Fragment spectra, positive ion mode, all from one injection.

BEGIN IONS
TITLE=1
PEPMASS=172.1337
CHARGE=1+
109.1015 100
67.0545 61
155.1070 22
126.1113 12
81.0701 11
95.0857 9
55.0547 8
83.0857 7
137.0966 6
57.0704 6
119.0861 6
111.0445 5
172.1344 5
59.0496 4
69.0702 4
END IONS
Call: The ion is C9H18NO2+. RT 1195 s. Energy setting: 40.
Peaks: 55.0547 = C4H7+; 57.0704 = C4H9+; 59.0496 = C3H7O+; 67.0545 = C5H7+; 69.0702 = C5H9+; 81.0701 = C6H9+ loss of C3H9NO2; 83.0857 = C6H11+ loss of C3H7NO2; 95.0857 = C7H11+ loss of C2H7NO2; 109.1015 = C8H13+ loss of CH5NO2; 119.0861 = C9H11+ loss of 2 H2O + NH3; 137.0966 = C9H13O+ loss of H2O + NH3; 155.1070 = C9H15O2+ loss of NH3; 172.1344 = precursor

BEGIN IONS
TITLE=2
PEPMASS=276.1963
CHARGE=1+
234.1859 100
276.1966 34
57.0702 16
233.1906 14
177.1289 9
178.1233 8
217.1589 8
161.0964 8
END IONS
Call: The ion is C17H26NO2+. RT 1196 s. Energy setting: 40.
Peaks: 57.0702 = C4H9+; 161.0964 = C11H13O+; 178.1233 = C11H16NO+ loss of C6H10O; 217.1589 = C15H21O+ loss of C2H5NO; 233.1906 = C16H25O+ loss of HNCO; 234.1859 = C15H24NO+ loss of C2H2O; 276.1966 = precursor

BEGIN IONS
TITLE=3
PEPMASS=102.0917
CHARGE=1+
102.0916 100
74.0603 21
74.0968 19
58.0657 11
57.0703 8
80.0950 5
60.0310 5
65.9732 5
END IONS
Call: The ion is C5H12NO+. Class: Carboxylic acids and derivatives. RT 1196 s. Energy setting: 40.
Peaks: 57.0703 = C4H9+ loss of CH3NO; 58.0657 = C3H8N+ loss of C2H4O; 74.0603 = C3H8NO+ loss of C2H4; 74.0968 = C4H12N+ loss of CO; 102.0916 = precursor

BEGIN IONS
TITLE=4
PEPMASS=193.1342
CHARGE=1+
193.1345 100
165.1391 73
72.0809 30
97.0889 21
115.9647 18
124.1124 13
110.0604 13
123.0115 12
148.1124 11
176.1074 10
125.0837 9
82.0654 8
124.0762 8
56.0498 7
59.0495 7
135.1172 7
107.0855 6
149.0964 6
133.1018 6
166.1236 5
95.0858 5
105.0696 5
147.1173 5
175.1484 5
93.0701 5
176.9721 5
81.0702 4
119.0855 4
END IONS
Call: The ion is C11H17N2O+. RT 1196 s. Energy setting: 40.
Peaks: 56.0498 = C3H6N+; 59.0495 = C3H7O+; 72.0809 = C4H10N+; 81.0702 = C6H9+; 82.0654 = C5H8N+; 93.0701 = C7H9+; 95.0858 = C7H11+ loss of C4H6N2O; 105.0696 = C8H9+ loss of C3H8N2O; 107.0855 = C8H11+ loss of C3H6N2O; 110.0604 = C6H8NO+ loss of C5H9N; 119.0855 = C9H11+ loss of C2H6N2O; 124.0762 = C7H10NO+ loss of C4H7N; 124.1124 = C8H14N+ loss of C3H3NO; 133.1018 = C10H13+ loss of CH4N2O; 135.1172 = C10H15+ loss of CH2N2O; 148.1124 = C10H14N+ loss of CH3NO; 149.0964 = C10H13O+ loss of CH4N2; 165.1391 = C10H17N2+ loss of CO; 166.1236 = C10H16NO+ loss of HCN; 176.1074 = C11H14NO+ loss of NH3; 193.1345 = precursor

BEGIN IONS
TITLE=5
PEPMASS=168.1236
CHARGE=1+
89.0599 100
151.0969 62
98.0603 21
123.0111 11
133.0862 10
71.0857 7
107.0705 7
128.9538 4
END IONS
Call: The ion is C6H18NO4+. Class: Organooxygen compounds. RT 1196 s. Energy setting: 40.
Peaks: 71.0857 = C5H11+ loss of CH7NO4; 89.0599 = C4H9O2+ loss of C2H9NO2; 107.0705 = C4H11O3+ loss of C2H7NO; 133.0862 = C6H13O3+ loss of H2O + NH3; 151.0969 = C6H15O4+ loss of NH3

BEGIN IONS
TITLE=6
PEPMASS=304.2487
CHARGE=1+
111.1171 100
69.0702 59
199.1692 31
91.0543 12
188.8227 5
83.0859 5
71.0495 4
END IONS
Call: The ion is C16H34NO4+. Class: Carboxylic acids and derivatives. RT 1197 s. Energy setting: 40.
Peaks: 69.0702 = C5H9+; 71.0495 = C4H7O+; 83.0859 = C6H11+; 91.0543 = C7H7+; 111.1171 = C8H15+; 199.1692 = C12H23O2+

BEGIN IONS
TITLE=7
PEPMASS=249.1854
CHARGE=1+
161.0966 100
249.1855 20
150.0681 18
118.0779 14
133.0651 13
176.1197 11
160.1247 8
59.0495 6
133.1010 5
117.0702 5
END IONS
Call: The ion is C16H25O2+. RT 1197 s. Energy setting: 40.
Peaks: 59.0495 = C3H7O+; 117.0702 = C9H9+; 118.0779 = C9H10+•; 133.0651 = C9H9O+; 133.1010 = C10H13+; 150.0681 = C9H10O2+•; 161.0966 = C11H13O+ loss of C5H12O; 176.1197 = C12H16O+•; 249.1855 = precursor

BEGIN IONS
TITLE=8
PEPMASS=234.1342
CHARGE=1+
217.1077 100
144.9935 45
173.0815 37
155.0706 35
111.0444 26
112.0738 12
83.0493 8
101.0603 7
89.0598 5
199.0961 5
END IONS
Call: The ion is C10H20NO5+. RT 1197 s. Energy setting: 40.
Peaks: 83.0493 = C5H7O+; 89.0598 = C4H9O2+; 101.0603 = C5H9O2+; 111.0444 = C6H7O2+; 155.0706 = C8H11O3+ loss of C2H9NO2; 173.0815 = C8H13O4+ loss of C2H7NO; 199.0961 = C10H15O4+ loss of H2O + NH3; 217.1077 = C10H17O5+ loss of NH3

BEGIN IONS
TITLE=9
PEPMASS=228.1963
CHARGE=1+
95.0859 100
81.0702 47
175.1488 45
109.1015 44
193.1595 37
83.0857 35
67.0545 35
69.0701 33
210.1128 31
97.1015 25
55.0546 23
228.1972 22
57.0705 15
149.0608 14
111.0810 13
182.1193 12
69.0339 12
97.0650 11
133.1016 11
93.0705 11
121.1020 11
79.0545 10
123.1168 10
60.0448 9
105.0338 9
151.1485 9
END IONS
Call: The ion is C13H26NO2+. RT 1198 s. Energy setting: 40.
Peaks: 55.0546 = C4H7+; 57.0705 = C4H9+; 60.0448 = C2H6NO+; 67.0545 = C5H7+; 69.0339 = C4H5O+; 69.0701 = C5H9+; 79.0545 = C6H7+; 81.0702 = C6H9+; 83.0857 = C6H11+; 93.0705 = C7H9+; 95.0859 = C7H11+; 97.0650 = C6H9O+; 97.1015 = C7H13+; 109.1015 = C8H13+; 111.0810 = C7H11O+; 121.1020 = C9H13+; 123.1168 = C9H15+; 133.1016 = C10H13+ loss of C3H13NO2; 151.1485 = C11H19+ loss of C2H7NO2; 175.1488 = C13H19+ loss of 2 H2O + NH3; 193.1595 = C13H21O+ loss of H2O + NH3; 228.1972 = precursor

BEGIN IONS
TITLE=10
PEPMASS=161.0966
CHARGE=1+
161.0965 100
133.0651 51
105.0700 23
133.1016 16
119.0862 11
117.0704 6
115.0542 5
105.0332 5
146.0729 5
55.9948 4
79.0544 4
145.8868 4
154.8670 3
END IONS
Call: The ion is C11H13O+. RT 1199 s. Energy setting: 40.
Peaks: 79.0544 = C6H7+ loss of C5H6O; 105.0332 = C7H5O+ loss of C4H8; 105.0700 = C8H9+ loss of C3H4O; 115.0542 = C9H7+ loss of C2H6O; 117.0704 = C9H9+ loss of C2H4O; 119.0862 = C9H11+ loss of C2H2O; 133.0651 = C9H9O+ loss of C2H4; 133.1016 = C10H13+ loss of CO; 161.0965 = precursor

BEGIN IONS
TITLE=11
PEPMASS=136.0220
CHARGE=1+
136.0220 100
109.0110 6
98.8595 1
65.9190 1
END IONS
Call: The ion is C7H6NS+. RT 1199 s. Energy setting: 40.
Peaks: 109.0110 = C6H5S+ loss of HCN; 136.0220 = precursor

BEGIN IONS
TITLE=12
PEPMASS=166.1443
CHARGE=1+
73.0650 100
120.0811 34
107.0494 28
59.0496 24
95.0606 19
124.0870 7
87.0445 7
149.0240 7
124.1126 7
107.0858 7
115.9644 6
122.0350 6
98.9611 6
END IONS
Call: Ion C7H20NO3+, likely [M+NH4]+ of C7H16O3; structure open. Class: Organooxygen compounds. RT 1199 s. Energy setting: 40.
Candidates for C7H16O3 [M+NH4]+, with the chance of each: 0.14 1-(1-methoxypropan-2-yloxy)propan-2-ol, COCC(C)OCC(C)O; 0.04 1-(2-methoxypropoxy)propan-2-ol, COC(C)COCC(C)O; 0.04 2-(1-methoxypropan-2-yloxy)propan-1-ol, COCC(C)OC(C)CO; 0.03 1-ethoxy-2-(2-methoxyethoxy)ethane, CCOCCOCCOC; 0.75 something else
Peaks: 59.0496 = C3H7O+; 73.0650 = C4H9O+ loss of C3H11NO2; 87.0445 = C4H7O2+ loss of C3H13NO

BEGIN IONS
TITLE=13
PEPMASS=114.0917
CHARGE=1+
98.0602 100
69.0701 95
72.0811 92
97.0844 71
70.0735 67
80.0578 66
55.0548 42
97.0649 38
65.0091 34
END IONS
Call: Ion C6H12NO+, likely [M+H]+ of C6H11NO; structure open. RT 1200 s. Energy setting: 40.
Candidates, with the chance of each: 0.28 Caprolactam, OC1=NCCCCC1 as [M+H]+; 0.07 beta-Homovaline, CC(C)C(N)CC(=O)O as [M+H-H2O]+; 0.65 something else
Peaks: 55.0548 = C4H7+ loss of C2H5NO; 69.0701 = C5H9+ loss of CH3NO; 72.0811 = C4H10N+ loss of C2H2O; 97.0649 = C6H9O+ loss of NH3; 98.0602 = C5H8NO+ loss of CH4

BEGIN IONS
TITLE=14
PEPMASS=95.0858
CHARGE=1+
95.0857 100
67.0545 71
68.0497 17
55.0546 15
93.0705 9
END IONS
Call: The ion is C7H11+. RT 1200 s. Energy setting: 40.
Peaks: 55.0546 = C4H7+ loss of C3H4; 67.0545 = C5H7+ loss of C2H4; 95.0857 = precursor

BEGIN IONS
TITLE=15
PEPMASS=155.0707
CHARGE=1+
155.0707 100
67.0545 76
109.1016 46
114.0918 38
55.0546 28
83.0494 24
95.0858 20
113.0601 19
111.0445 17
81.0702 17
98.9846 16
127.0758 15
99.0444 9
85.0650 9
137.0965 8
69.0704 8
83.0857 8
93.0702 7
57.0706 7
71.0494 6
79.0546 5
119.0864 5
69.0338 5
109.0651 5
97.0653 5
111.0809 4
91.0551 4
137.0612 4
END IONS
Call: The ion is C8H11O3+. May be an in-source fragment. RT 1200 s. Energy setting: 40.
Peaks: 55.0546 = C4H7+; 57.0706 = C4H9+ loss of C4H2O3; 67.0545 = C5H7+ loss of C3H4O3; 69.0338 = C4H5O+ loss of C4H6O2; 69.0704 = C5H9+ loss of C3H2O3; 71.0494 = C4H7O+ loss of C4H4O2; 79.0546 = C6H7+ loss of C2H4O3; 81.0702 = C6H9+ loss of C2H2O3; 83.0494 = C5H7O+ loss of C3H4O2; 83.0857 = C6H11+ loss of C2O3; 85.0650 = C5H9O+ loss of C3H2O2; 91.0551 = C7H7+ loss of CH2O2 + H2O; 93.0702 = C7H9+ loss of CH2O3; 97.0653 = C6H9O+ loss of C2H2O2; 99.0444 = C5H7O2+ loss of C3H4O; 109.0651 = C7H9O+ loss of CH2O2; 111.0445 = C6H7O2+ loss of C2H4O; 111.0809 = C7H11O+ loss of CO2; 113.0601 = C6H9O2+ loss of C2H2O; 127.0758 = C7H11O2+ loss of CO; 155.0707 = precursor

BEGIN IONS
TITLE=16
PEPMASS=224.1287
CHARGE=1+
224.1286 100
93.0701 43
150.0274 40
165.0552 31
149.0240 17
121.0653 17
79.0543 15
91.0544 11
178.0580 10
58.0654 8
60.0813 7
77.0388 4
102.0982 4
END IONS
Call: The ion is C12H18NO3+. RT 1201 s. Energy setting: 40.
Candidates for C12H18NO3 [M]+, with the chance of each: 0.10 tyrosine betaine, C[N+](C)(C)C(Cc1ccc(O)cc1)C(=O)O; 0.05 C[N+](C)(C)CC(OC(=O)O)c1ccccc1 (in silico); 0.85 something else
Peaks: 58.0654 = C3H8N+; 60.0813 = C3H10N+; 77.0388 = C6H5+; 79.0543 = C6H7+; 91.0544 = C7H7+; 93.0701 = C7H9+; 121.0653 = C8H9O+; 165.0552 = C9H9O3+ loss of C3H9N; 224.1286 = precursor

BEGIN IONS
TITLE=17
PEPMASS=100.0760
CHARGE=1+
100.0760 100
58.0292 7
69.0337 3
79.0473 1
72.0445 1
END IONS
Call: The ion is C5H10NO+. RT 1202 s. Energy setting: 40.
Candidates, with the chance of each: 0.28 Methyl 4-aminobutyrate, COC(=O)CCCN as [M+H-H2O]+; 0.10 N-methylcyclopropanecarboxamide, CNC(=O)C1CC1 as [M+H]+; 0.62 something else
Peaks: 58.0292 = C2H4NO+ loss of C3H6; 69.0337 = C4H5O+ loss of CH5N; 72.0445 = C3H6NO+ loss of C2H4; 100.0760 = precursor

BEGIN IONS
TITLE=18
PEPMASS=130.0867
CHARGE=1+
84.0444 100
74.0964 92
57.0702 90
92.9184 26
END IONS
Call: The ion is C6H12NO2+. RT 1202 s. Energy setting: 40.
Peaks: 57.0702 = C4H9+ loss of C2H3NO2; 74.0964 = C4H12N+ loss of C2O2; 84.0444 = C4H6NO+ loss of C2H6O

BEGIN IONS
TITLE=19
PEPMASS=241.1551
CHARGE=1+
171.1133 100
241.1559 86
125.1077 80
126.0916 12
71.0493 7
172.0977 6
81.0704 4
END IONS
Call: The ion is C12H21N2O3+. Class: Carboxylic acids and derivatives. RT 1202 s. Energy setting: 40.
Peaks: 71.0493 = C4H7O+; 81.0704 = C6H9+; 125.1077 = C7H13N2+; 126.0916 = C7H12NO+; 171.1133 = C8H15N2O2+ loss of C4H6O; 172.0977 = C8H14NO3+ loss of C4H7N; 241.1559 = precursor

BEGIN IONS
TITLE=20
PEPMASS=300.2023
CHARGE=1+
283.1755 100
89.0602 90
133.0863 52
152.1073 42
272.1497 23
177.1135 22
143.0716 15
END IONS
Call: The ion is C12H30NO7+. Class: Organooxygen compounds. RT 1202 s. Energy setting: 40.
Peaks: 89.0602 = C4H9O2+; 133.0863 = C6H13O3+; 143.0716 = C7H11O3+; 152.1073 = C9H14NO+; 283.1755 = C12H27O7+ loss of NH3

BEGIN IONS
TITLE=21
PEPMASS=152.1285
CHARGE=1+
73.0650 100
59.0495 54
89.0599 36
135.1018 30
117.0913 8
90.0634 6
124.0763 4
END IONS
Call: Ion C6H18NO3+, likely [M+NH4]+ of C6H14O3; structure open. Class: Organooxygen compounds. RT 1203 s. Energy setting: 40.
Candidates for C6H14O3 [M+NH4]+, with the chance of each: 0.60 2-(2-Ethoxyethoxy)ethanol, CCOCCOCCO; 0.40 something else
Peaks: 59.0495 = C3H7O+ loss of C3H11NO2; 73.0650 = C4H9O+ loss of C2H9NO2; 89.0599 = C4H9O2+ loss of C2H9NO; 117.0913 = C6H13O2+ loss of H2O + NH3; 135.1018 = C6H15O3+ loss of NH3

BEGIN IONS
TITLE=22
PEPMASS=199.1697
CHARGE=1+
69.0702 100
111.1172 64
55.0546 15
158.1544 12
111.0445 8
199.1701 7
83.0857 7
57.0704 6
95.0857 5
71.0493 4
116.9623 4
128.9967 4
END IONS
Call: The ion is C12H23O2+. RT 1203 s. Energy setting: 40.
Peaks: 55.0546 = C4H7+; 57.0704 = C4H9+; 69.0702 = C5H9+; 71.0493 = C4H7O+; 83.0857 = C6H11+; 95.0857 = C7H11+; 111.1172 = C8H15+ loss of C4H8O2; 199.1701 = precursor

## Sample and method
Instrument: Thermo Q Exactive HF-X Orbitrap
Run details: run type: pooled QC; method: positive ion data-dependent MS/MS; material: Blood (serum); chromatography: HILIC; SeQuant ZIC- pHILIC (150 x 2.1mm,5um)
Project: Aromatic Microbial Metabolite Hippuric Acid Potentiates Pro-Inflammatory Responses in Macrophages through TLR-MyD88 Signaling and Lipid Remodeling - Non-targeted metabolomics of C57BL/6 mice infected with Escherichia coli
